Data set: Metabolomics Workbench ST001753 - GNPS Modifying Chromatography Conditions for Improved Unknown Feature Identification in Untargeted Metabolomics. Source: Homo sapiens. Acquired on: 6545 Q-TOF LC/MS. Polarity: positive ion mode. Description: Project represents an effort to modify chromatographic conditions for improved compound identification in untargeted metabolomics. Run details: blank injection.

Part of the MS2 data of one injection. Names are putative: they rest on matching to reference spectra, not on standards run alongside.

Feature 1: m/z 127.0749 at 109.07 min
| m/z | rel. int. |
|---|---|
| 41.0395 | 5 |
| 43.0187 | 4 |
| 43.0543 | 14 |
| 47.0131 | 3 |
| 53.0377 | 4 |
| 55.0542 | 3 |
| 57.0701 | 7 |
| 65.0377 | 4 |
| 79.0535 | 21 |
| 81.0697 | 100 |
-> The ion is C7H11O2+.
Peaks:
- 41.0395 = C3H5+ (C4H6O2 lost)
- 43.0187 = C2H3O+ (C5H8O lost)
- 43.0543 = C3H7+ (C4H4O2 lost)
- 57.0701 = C4H9+ (C3H2O2 lost)
- 79.0535 = C6H7+ (CH4O2 lost)
- 81.0697 = C6H9+ (CH2O2 lost)

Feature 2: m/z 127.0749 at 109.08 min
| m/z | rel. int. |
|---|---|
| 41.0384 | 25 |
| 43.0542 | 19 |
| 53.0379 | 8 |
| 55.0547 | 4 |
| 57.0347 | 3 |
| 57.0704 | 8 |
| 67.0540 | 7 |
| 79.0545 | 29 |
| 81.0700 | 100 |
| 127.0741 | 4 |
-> The ion is C7H11O2+.
Peaks:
- 41.0384 = C3H5+ (C4H6O2 lost)
- 43.0542 = C3H7+ (C4H4O2 lost)
- 53.0379 = C4H5+ (C3H6O2 lost)
- 55.0547 = C4H7+ (C3H4O2 lost)
- 57.0704 = C4H9+ (C3H2O2 lost)
- 67.0540 = C5H7+ (C2H4O2 lost)
- 79.0545 = C6H7+ (CH4O2 lost)
- 81.0700 = C6H9+ (CH2O2 lost)
- 127.0741 = precursor

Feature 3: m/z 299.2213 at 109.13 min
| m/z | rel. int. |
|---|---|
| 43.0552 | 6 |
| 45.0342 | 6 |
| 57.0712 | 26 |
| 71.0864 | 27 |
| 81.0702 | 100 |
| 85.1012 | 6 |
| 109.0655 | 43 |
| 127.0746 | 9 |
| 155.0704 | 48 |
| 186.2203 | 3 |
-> C17H31O4+; most likely C17H30O4 as [M+H]+. No structure assigned.
Peaks:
- 43.0552 = C3H7+
- 45.0342 = C2H5O+
- 71.0864 = C5H11+
- 81.0702 = C6H9+
- 85.1012 = C6H13+
- 109.0655 = C7H9O+
- 127.0746 = C7H11O2+
- 155.0704 = C8H11O3+
Chance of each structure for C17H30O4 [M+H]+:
- 2-(7-methyloctoxycarbonyl)cyclohexane-1-carboxylic acid, CC(C)CCCCCCOC(=O)C1CCCCC1C(=O)O (in silico), p=7%
- Mono-isononyl-cyclohexane-1,2-dicarboxylate, CCCCC(C)CCCOC(=O)C1CCCCC1C(=O)O, p=5%
- none of these, p=88%

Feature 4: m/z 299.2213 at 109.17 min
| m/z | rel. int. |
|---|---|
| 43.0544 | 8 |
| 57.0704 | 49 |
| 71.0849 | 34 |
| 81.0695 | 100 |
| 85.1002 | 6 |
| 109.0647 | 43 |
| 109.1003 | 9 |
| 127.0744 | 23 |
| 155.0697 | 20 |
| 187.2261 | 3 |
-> C17H31O4+; most likely C17H30O4 as [M+H]+. No structure assigned.
Peaks:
- 43.0544 = C3H7+
- 57.0704 = C4H9+
- 71.0849 = C5H11+
- 81.0695 = C6H9+
- 85.1002 = C6H13+
- 109.0647 = C7H9O+
- 109.1003 = C8H13+
- 127.0744 = C7H11O2+
- 155.0697 = C8H11O3+
Chance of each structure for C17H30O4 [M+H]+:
- 2-(7-methyloctoxycarbonyl)cyclohexane-1-carboxylic acid, CC(C)CCCCCCOC(=O)C1CCCCC1C(=O)O (in silico), p=7%
- Mono-isononyl-cyclohexane-1,2-dicarboxylate, CCCCC(C)CCCOC(=O)C1CCCCC1C(=O)O, p=5%
- none of these, p=88%

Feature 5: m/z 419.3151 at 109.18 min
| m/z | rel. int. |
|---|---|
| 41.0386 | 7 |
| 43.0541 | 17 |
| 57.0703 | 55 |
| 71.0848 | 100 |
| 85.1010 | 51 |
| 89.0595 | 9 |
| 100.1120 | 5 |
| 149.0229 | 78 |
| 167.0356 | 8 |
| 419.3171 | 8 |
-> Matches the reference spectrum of Bis(3,5,5-trimethylhexyl) phthalate. Formula C26H42O4, ion [M+H]+, structure CC(C)(C)CC(C)CCOC(=O)c1ccccc1C(=O)OCCC(C)CC(C)(C)C. Regioisomers cannot be ruled out by MS2.
Peaks:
- 43.0541 = C3H7+
- 57.0703 = C4H9+
- 71.0848 = C5H11+
- 85.1010 = C6H13+
- 149.0229 = C8H5O3+
- 419.3171 = precursor

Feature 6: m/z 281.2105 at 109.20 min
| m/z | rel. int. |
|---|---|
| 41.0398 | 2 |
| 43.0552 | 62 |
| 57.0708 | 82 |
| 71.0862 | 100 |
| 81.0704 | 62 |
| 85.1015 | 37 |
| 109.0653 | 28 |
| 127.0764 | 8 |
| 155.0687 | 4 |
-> The ion is C17H29O3+.
Peaks:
- 43.0552 = C3H7+
- 57.0708 = C4H9+
- 71.0862 = C5H11+
- 81.0704 = C6H9+
- 85.1015 = C6H13+
- 109.0653 = C7H9O+
- 127.0764 = C7H11O2+

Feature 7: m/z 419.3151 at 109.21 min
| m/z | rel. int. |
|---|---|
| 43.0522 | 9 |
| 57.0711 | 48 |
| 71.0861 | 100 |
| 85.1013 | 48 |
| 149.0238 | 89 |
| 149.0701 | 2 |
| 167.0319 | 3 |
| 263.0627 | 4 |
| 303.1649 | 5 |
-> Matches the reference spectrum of Bis(3,5,5-trimethylhexyl) phthalate. Formula C26H42O4, ion [M+H]+, structure c1ccc(C(=O)OCCC(C)CC(C)(C)C)c(C(=O)OCCC(C)CC(C)(C)C)c1. No standard was run, so an isomer is possible.
Peaks:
- 71.0861 = C5H11+
- 85.1013 = C6H13+
- 149.0238 = C8H5O3+

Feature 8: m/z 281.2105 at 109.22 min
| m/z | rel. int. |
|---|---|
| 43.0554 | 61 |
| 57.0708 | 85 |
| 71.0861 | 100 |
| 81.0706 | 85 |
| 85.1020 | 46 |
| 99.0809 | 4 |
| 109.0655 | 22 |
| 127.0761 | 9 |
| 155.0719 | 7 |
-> The ion is C17H29O3+.
Peaks:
- 57.0708 = C4H9+
- 71.0861 = C5H11+
- 81.0706 = C6H9+
- 85.1020 = C6H13+
- 109.0655 = C7H9O+
- 127.0761 = C7H11O2+

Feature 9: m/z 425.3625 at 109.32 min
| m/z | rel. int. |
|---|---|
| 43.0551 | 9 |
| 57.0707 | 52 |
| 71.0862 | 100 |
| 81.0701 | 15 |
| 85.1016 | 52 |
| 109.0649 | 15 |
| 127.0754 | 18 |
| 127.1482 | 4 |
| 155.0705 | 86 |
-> Neutral formula C26H48O4 ([M+H]+); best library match DINCH, SMILES CC(C)CCCCCCOC(=O)C1CCCCC1C(=O)OCCCCCCC(C)C.
Peaks:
- 57.0707 = C4H9+ from *CC(C)C
- 71.0862 = C5H11+ from *CCC(C)C
- 81.0701 = C6H9+
- 85.1016 = C6H13+ from *CCCC(C)C
- 109.0649 = C7H9O+
- 127.0754 = C7H11O2+
- 127.1482 = C9H19+ from *CCCCCCC(C)C
- 155.0705 = C8H11O3+

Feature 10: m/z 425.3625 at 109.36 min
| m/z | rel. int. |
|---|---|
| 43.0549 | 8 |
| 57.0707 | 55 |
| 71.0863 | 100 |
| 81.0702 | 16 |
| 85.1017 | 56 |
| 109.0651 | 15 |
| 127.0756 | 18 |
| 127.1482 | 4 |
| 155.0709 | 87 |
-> Level 2: DINCH | C26H48O4 | [M+H]+ | CC(C)CCCCCCOC(=O)C1CCCCC1C(=O)OCCCCCCC(C)C.
Peaks:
- 57.0707 = C4H9+ from *CC(C)C
- 71.0863 = C5H11+ from *CCC(C)C
- 81.0702 = C6H9+
- 85.1017 = C6H13+ from *CCCC(C)C
- 109.0651 = C7H9O+
- 127.0756 = C7H11O2+
- 127.1482 = C9H19+ from *CCCCCCC(C)C
- 155.0709 = C8H11O3+

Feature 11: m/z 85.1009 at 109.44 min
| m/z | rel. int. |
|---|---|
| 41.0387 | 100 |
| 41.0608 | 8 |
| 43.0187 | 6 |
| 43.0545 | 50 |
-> The ion is C6H13+.
Peaks:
- 41.0387 = C3H5+ (C3H8 lost)
- 43.0545 = C3H7+ (C3H6 lost)
Chance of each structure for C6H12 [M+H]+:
- 4-Methyl-1-pentene, C=CCC(C)C, p=15%
- none of these, p=85%

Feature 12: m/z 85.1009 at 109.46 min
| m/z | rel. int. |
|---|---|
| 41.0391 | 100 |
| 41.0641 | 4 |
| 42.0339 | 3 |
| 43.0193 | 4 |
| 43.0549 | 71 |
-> The ion is C6H13+.
Peaks:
- 41.0391 = C3H5+ (C3H8 lost)
- 43.0549 = C3H7+ (C3H6 lost)

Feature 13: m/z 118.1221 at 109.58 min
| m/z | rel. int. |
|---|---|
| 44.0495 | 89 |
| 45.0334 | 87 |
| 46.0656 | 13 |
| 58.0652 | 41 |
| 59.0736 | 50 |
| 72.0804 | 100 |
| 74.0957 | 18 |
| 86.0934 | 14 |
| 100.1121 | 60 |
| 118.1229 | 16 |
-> C6H15NO, seen as [M+H]+. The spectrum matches N,N-Diethylethanolamine, CCN(CC)CCO (MSI level 2). Class: Organic nitrogen compounds / Organonitrogen compounds.
Peaks:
- 44.0495 = C2H6N+ (C4H10O lost)
- 45.0334 = C2H5O+ (C4H11N lost)
- 46.0656 = C2H8N+ (C4H8O lost)
- 58.0652 = C3H8N+ (C3H8O lost)
- 72.0804 = C4H10N+ (C2H6O lost)
- 74.0957 = C4H12N+ (C2H4O lost)
- 100.1121 = C6H14N+ (H2O lost)
- 118.1229 = precursor

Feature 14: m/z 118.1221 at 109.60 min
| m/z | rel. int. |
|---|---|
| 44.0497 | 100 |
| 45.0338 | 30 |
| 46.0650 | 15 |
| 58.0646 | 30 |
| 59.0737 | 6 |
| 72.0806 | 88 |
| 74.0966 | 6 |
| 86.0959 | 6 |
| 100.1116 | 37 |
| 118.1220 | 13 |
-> Neutral formula C6H15NO ([M+H]+); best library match N,N-Diethylethanolamine, SMILES CCN(CC)CCO. Class: Organic nitrogen compounds / Organonitrogen compounds.
Peaks:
- 44.0497 = C2H6N+ (C4H10O lost)
- 45.0338 = C2H5O+ (C4H11N lost)
- 46.0650 = C2H8N+ (C4H8O lost)
- 58.0646 = C3H8N+ (C3H8O lost)
- 72.0806 = C4H10N+ (C2H6O lost)
- 74.0966 = C4H12N+ (C2H4O lost)
- 100.1116 = C6H14N+ (H2O lost)
- 118.1220 = precursor

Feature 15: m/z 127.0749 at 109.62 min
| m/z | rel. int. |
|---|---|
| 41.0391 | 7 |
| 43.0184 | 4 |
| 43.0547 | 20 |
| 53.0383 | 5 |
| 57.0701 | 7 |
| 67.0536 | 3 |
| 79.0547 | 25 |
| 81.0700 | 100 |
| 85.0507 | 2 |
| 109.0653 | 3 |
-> The ion is C7H11O2+.
Peaks:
- 41.0391 = C3H5+ (C4H6O2 lost)
- 43.0184 = C2H3O+ (C5H8O lost)
- 43.0547 = C3H7+ (C4H4O2 lost)
- 53.0383 = C4H5+ (C3H6O2 lost)
- 57.0701 = C4H9+ (C3H2O2 lost)
- 79.0547 = C6H7+ (CH4O2 lost)
- 81.0700 = C6H9+ (CH2O2 lost)

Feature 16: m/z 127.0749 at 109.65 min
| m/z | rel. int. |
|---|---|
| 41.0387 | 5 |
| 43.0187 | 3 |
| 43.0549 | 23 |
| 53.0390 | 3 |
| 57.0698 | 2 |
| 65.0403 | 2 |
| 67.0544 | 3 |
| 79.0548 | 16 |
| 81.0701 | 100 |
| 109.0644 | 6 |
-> The ion is C7H11O2+.
Peaks:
- 41.0387 = C3H5+ (C4H6O2 lost)
- 43.0549 = C3H7+ (C4H4O2 lost)
- 79.0548 = C6H7+ (CH4O2 lost)
- 81.0701 = C6H9+ (CH2O2 lost)
- 109.0644 = C7H9O+ (H2O lost)

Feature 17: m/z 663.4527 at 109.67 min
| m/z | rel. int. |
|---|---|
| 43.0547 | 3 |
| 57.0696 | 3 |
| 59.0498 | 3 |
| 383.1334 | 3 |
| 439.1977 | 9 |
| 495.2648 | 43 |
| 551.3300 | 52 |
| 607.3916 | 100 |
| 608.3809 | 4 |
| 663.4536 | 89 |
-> Formula C42H63O4P, ion [M+H]+. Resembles Tris(2,4-di-tert-butylphenyl)phosphate (CC(C)(C)c1cc(C(C)(C)C)ccc1OP(=O)(Oc1ccc(C(C)(C)C)cc1C(C)(C)C)Oc1ccc(C(C)(C)C)cc1C(C)(C)C) but not peak for peak; possibly an isomer. (Organic acids and derivatives > Organic phosphoric acids and derivatives).
Peaks:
- 495.2648 = C30H40O4P+
- 551.3300 = C34H48O4P+
- 607.3916 = C38H56O4P+ (C4H8 lost)
- 663.4536 = precursor

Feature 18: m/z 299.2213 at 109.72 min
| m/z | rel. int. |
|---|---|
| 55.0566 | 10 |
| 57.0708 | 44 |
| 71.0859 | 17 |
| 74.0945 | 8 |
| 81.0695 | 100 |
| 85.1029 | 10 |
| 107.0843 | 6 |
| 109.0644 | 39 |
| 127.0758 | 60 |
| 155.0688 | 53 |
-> C17H31O4+; most likely C17H30O4 as [M+H]+. No structure assigned.
Peaks:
- 57.0708 = C4H9+
- 71.0859 = C5H11+
- 81.0695 = C6H9+
- 109.0644 = C7H9O+
- 127.0758 = C7H11O2+
Chance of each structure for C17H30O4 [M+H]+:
- 2-(7-methyloctoxycarbonyl)cyclohexane-1-carboxylic acid, CC(C)CCCCCCOC(=O)C1CCCCC1C(=O)O (in silico), p=7%
- Mono-isononyl-cyclohexane-1,2-dicarboxylate, CCCCC(C)CCCOC(=O)C1CCCCC1C(=O)O, p=5%
- none of these, p=88%

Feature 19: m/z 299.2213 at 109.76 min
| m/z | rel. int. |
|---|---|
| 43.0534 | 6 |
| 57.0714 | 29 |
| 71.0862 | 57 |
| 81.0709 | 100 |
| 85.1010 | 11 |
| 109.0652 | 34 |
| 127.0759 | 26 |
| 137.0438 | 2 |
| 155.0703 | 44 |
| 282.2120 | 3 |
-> C17H31O4+; most likely C17H30O4 as [M+H]+. No structure assigned.
Peaks:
- 43.0534 = C3H7+
- 71.0862 = C5H11+
- 81.0709 = C6H9+
- 85.1010 = C6H13+
- 109.0652 = C7H9O+
- 127.0759 = C7H11O2+
- 155.0703 = C8H11O3+
Chance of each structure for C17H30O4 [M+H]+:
- 2-(7-methyloctoxycarbonyl)cyclohexane-1-carboxylic acid, CC(C)CCCCCCOC(=O)C1CCCCC1C(=O)O (in silico), p=7%
- Mono-isononyl-cyclohexane-1,2-dicarboxylate, CCCCC(C)CCCOC(=O)C1CCCCC1C(=O)O, p=5%
- none of these, p=88%

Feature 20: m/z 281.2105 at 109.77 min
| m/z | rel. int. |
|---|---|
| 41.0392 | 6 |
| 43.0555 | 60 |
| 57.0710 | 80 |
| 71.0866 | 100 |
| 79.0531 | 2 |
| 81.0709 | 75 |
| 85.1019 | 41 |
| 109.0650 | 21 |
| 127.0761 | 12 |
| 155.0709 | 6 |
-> The ion is C17H29O3+.
Peaks:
- 41.0392 = C3H5+
- 57.0710 = C4H9+
- 71.0866 = C5H11+
- 81.0709 = C6H9+
- 85.1019 = C6H13+
- 109.0650 = C7H9O+
- 127.0761 = C7H11O2+
- 155.0709 = C8H11O3+

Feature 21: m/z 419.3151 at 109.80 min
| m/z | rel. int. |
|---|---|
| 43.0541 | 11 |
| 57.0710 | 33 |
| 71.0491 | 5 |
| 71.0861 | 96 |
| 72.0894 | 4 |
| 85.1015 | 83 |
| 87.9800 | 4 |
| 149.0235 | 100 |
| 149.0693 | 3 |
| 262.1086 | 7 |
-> Level 2: Bis(3,5,5-trimethylhexyl) phthalate | C26H42O4 | [M+H]+ | CC(CCOC(=O)c1ccccc1C(=O)OCCC(C)CC(C)(C)C)CC(C)(C)C Alternative with the same formula: Maxacalcitol (C=C1C(=CC=C2CCCC3(C)C2CCC3C(C)OCCC(C)(C)O)CC(O)CC1O).
Peaks:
- 43.0541 = C3H7+
- 57.0710 = C4H9+
- 71.0861 = C5H11+
- 85.1015 = C6H13+
- 149.0235 = C8H5O3+

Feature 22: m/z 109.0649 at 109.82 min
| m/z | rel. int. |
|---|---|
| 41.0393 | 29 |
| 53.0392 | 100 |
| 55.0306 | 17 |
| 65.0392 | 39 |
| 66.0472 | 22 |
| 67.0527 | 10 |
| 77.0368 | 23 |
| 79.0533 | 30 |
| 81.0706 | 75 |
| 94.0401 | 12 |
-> Tentative composition C7H9O+. May be an in-source fragment of 19.
Peaks:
- 41.0393 = C3H5+ (C4H4O lost)
- 53.0392 = C4H5+ (C3H4O lost)
- 65.0392 = C5H5+ (C2H4O lost)
- 79.0533 = C6H7+ (CH2O lost)
- 81.0706 = C6H9+ (CO lost)

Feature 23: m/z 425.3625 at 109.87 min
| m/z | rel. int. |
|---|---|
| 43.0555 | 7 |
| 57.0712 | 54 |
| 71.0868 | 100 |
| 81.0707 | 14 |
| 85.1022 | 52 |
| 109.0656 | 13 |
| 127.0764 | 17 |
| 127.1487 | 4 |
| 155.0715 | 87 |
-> Putatively DINCH (C26H48O4, [M+H]+): CC(C)CCCCCCOC(=O)C1CCCCC1C(=O)OCCCCCCC(C)C.
Peaks:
- 81.0707 = C6H9+
- 85.1022 = C6H13+ from *CCCC(C)C
- 109.0656 = C7H9O+
- 127.0764 = C7H11O2+
- 127.1487 = C9H19+ from *CCCCCCC(C)C
- 155.0715 = C8H11O3+

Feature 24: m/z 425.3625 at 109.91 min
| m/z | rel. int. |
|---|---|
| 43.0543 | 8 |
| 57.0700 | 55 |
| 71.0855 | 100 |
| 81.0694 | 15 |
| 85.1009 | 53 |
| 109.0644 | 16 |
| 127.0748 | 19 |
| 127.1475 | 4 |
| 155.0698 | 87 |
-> [M+H]+, C26H48O4, C(C)(C)CCCCCCOC(=O)C1CCCCC1C(=O)OCCCCCCC(C)C, DINCH [level 2].
Peaks:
- 57.0700 = C4H9+ from *CC(C)C
- 71.0855 = C5H11+ from *CCC(C)C
- 81.0694 = C6H9+
- 85.1009 = C6H13+ from *CCCC(C)C
- 109.0644 = C7H9O+
- 127.0748 = C7H11O2+
- 127.1475 = C9H19+ from *CCCCCCC(C)C
- 155.0698 = C8H11O3+

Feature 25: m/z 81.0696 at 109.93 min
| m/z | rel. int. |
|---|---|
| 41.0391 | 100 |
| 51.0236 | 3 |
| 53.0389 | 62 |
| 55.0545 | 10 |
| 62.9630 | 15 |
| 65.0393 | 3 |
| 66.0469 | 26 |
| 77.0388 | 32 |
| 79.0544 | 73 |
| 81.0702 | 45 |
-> Tentative composition C6H9+. Co-elutes with 24, which gives this ion as a fragment: possibly formed in the source.
Peaks:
- 41.0391 = C3H5+ (C3H4 lost)
- 53.0389 = C4H5+ (C2H4 lost)
- 55.0545 = C4H7+ (C2H2 lost)
- 81.0702 = precursor

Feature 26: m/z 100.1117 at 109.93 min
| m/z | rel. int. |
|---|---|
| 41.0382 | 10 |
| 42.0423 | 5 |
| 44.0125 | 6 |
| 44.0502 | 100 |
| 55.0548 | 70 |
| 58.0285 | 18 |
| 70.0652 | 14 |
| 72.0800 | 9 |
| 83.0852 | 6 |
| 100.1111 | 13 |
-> C6H14N+; most likely C6H13N as [M+H]+. No structure assigned.
Peaks:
- 41.0382 = C3H5+ (C3H9N lost)
- 44.0502 = C2H6N+ (C4H8 lost)
- 55.0548 = C4H7+ (C2H7N lost)
- 70.0652 = C4H8N+ (C2H6 lost)
- 72.0800 = C4H10N+ (C2H4 lost)
- 83.0852 = C6H11+ (NH3 lost)
- 100.1111 = precursor
Chance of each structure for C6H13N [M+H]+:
- CC1CCCCN1, p=13%
- Cyclohexylamine, NC1CCCCC1, p=6%
- 2,5-dimethylpyrrolidine, CC1CCC(C)N1, p=3%
- none of these, p=78%

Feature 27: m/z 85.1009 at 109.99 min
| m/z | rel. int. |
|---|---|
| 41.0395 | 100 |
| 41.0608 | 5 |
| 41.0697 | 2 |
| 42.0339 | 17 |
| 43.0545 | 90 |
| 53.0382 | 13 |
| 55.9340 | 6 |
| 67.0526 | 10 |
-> The ion is C6H13+. Possibly formed in the source.
Peaks:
- 41.0395 = C3H5+ (C3H8 lost)
- 43.0545 = C3H7+ (C3H6 lost)

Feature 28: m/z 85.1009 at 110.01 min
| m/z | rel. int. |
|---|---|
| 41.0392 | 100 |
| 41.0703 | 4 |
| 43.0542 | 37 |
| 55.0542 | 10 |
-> The ion is C6H13+.
Peaks:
- 41.0392 = C3H5+ (C3H8 lost)
- 43.0542 = C3H7+ (C3H6 lost)
- 55.0542 = C4H7+ (C2H6 lost)
Chance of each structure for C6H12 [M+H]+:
- 4-Methyl-1-pentene, C=CCC(C)C, p=15%
- none of these, p=85%

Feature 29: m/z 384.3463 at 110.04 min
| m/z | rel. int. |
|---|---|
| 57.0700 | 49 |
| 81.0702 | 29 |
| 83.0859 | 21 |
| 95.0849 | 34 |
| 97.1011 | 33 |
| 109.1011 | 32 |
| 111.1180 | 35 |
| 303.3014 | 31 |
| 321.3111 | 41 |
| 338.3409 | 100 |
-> The ion is C23H46NO3+.
Peaks:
- 57.0700 = C4H9+
- 81.0702 = C6H9+
- 83.0859 = C6H11+
- 95.0849 = C7H11+
- 97.1011 = C7H13+
- 109.1011 = C8H13+
- 111.1180 = C8H15+
- 338.3409 = C22H44NO+ (CH2O2 lost)

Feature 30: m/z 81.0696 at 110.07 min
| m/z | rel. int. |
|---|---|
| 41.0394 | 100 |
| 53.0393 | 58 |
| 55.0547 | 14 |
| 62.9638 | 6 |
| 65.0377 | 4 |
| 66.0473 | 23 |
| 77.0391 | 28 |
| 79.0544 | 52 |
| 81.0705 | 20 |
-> Tentative composition C6H9+.
Peaks:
- 41.0394 = C3H5+ (C3H4 lost)
- 53.0393 = C4H5+ (C2H4 lost)
- 55.0547 = C4H7+ (C2H2 lost)
- 81.0705 = precursor

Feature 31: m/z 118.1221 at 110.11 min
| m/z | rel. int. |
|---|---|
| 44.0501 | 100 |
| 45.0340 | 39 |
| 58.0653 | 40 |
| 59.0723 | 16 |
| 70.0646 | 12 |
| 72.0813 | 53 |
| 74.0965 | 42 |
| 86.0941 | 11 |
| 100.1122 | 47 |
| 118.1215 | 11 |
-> Putatively N,N-Diethylethanolamine (C6H15NO, [M+H]+): CCN(CC)CCO. (Organic nitrogen compounds / Organonitrogen compounds).
Peaks:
- 44.0501 = C2H6N+ (C4H10O lost)
- 45.0340 = C2H5O+ (C4H11N lost)
- 58.0653 = C3H8N+ (C3H8O lost)
- 70.0646 = C4H8N+ (C2H8O lost)
- 72.0813 = C4H10N+ (C2H6O lost)
- 74.0965 = C4H12N+ (C2H4O lost)
- 100.1122 = C6H14N+ (H2O lost)
- 118.1215 = precursor

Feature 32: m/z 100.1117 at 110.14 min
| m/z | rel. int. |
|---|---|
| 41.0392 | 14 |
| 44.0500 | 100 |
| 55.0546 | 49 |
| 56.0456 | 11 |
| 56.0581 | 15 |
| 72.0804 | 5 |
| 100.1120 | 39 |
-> C6H14N+; most likely C6H13N as [M+H]+. No structure assigned.
Peaks:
- 41.0392 = C3H5+ (C3H9N lost)
- 44.0500 = C2H6N+ (C4H8 lost)
- 55.0546 = C4H7+ (C2H7N lost)
- 72.0804 = C4H10N+ (C2H4 lost)
- 100.1120 = precursor
Chance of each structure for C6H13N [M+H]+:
- CC1CCCCN1, p=13%
- Cyclohexylamine, NC1CCCCC1, p=6%
- 2,5-dimethylpyrrolidine, CC1CCC(C)N1, p=3%
- none of these, p=78%

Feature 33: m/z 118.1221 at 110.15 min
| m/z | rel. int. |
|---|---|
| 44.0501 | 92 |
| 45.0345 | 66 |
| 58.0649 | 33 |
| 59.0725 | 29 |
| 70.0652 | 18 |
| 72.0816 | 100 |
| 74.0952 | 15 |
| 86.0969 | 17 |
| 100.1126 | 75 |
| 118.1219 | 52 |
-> N,N-Diethylethanolamine, C6H15NO, [M+H]+, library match (level 2). SMILES CCN(CC)CCO. (Organic nitrogen compounds > Organonitrogen compounds).
Peaks:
- 44.0501 = C2H6N+ (C4H10O lost)
- 45.0345 = C2H5O+ (C4H11N lost)
- 58.0649 = C3H8N+ (C3H8O lost)
- 70.0652 = C4H8N+ (C2H8O lost)
- 72.0816 = C4H10N+ (C2H6O lost)
- 100.1126 = C6H14N+ (H2O lost)
- 118.1219 = precursor

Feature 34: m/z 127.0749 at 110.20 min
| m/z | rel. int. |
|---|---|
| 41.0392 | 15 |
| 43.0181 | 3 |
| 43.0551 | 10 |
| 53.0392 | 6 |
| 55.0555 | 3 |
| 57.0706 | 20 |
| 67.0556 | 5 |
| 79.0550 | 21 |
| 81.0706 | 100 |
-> The ion is C7H11O2+.
Peaks:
- 41.0392 = C3H5+ (C4H6O2 lost)
- 43.0551 = C3H7+ (C4H4O2 lost)
- 53.0392 = C4H5+ (C3H6O2 lost)
- 57.0706 = C4H9+ (C3H2O2 lost)
- 79.0550 = C6H7+ (CH4O2 lost)
- 81.0706 = C6H9+ (CH2O2 lost)

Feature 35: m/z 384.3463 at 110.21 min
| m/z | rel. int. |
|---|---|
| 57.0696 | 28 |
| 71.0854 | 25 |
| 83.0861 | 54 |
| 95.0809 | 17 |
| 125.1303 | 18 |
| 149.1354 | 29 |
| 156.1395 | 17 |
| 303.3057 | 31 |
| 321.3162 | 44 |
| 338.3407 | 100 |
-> The ion is C23H46NO3+.
Peaks:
- 57.0696 = C4H9+
- 71.0854 = C5H11+
- 83.0861 = C6H11+
- 156.1395 = C9H18NO+
- 303.3057 = C22H39+ (CH7NO3 lost)
- 321.3162 = C22H41O+ (CH5NO2 lost)
- 338.3407 = C22H44NO+ (CH2O2 lost)

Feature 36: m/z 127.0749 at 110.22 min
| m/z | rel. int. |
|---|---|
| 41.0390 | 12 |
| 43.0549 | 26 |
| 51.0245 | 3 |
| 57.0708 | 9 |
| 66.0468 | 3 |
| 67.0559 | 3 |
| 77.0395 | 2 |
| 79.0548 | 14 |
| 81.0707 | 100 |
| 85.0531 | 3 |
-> The ion is C7H11O2+.
Peaks:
- 41.0390 = C3H5+ (C4H6O2 lost)
- 43.0549 = C3H7+ (C4H4O2 lost)
- 57.0708 = C4H9+ (C3H2O2 lost)
- 79.0548 = C6H7+ (CH4O2 lost)
- 81.0707 = C6H9+ (CH2O2 lost)

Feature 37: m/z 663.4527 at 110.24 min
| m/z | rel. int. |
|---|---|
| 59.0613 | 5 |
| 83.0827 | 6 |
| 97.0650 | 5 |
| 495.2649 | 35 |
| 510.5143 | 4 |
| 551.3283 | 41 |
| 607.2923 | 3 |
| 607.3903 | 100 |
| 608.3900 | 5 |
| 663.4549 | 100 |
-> [M+H]+ of C42H63O4P. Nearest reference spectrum Tris(2,4-di-tert-butylphenyl)phosphate, c1(C(C)(C)C)cc(C(C)(C)C)ccc1OP(=O)(Oc1ccc(C(C)(C)C)cc1C(C)(C)C)Oc1ccc(C(C)(C)C)cc1C(C)(C)C; the fit is partial, so an isomer is as likely. Compound class: Organic acids and derivatives > Organic phosphoric acids and derivatives.
Peaks:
- 495.2649 = C30H40O4P+
- 551.3283 = C34H48O4P+
- 607.3903 = C38H56O4P+ (C4H8 lost)
- 663.4549 = precursor

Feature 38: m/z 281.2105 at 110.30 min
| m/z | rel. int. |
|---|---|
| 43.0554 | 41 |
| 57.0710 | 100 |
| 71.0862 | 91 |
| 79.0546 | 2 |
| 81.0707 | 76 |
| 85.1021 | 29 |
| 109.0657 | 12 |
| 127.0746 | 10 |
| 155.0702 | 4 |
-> The ion is C17H29O3+.
Peaks:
- 43.0554 = C3H7+
- 57.0710 = C4H9+
- 71.0862 = C5H11+
- 81.0707 = C6H9+
- 85.1021 = C6H13+
- 109.0657 = C7H9O+
- 127.0746 = C7H11O2+
- 155.0702 = C8H11O3+
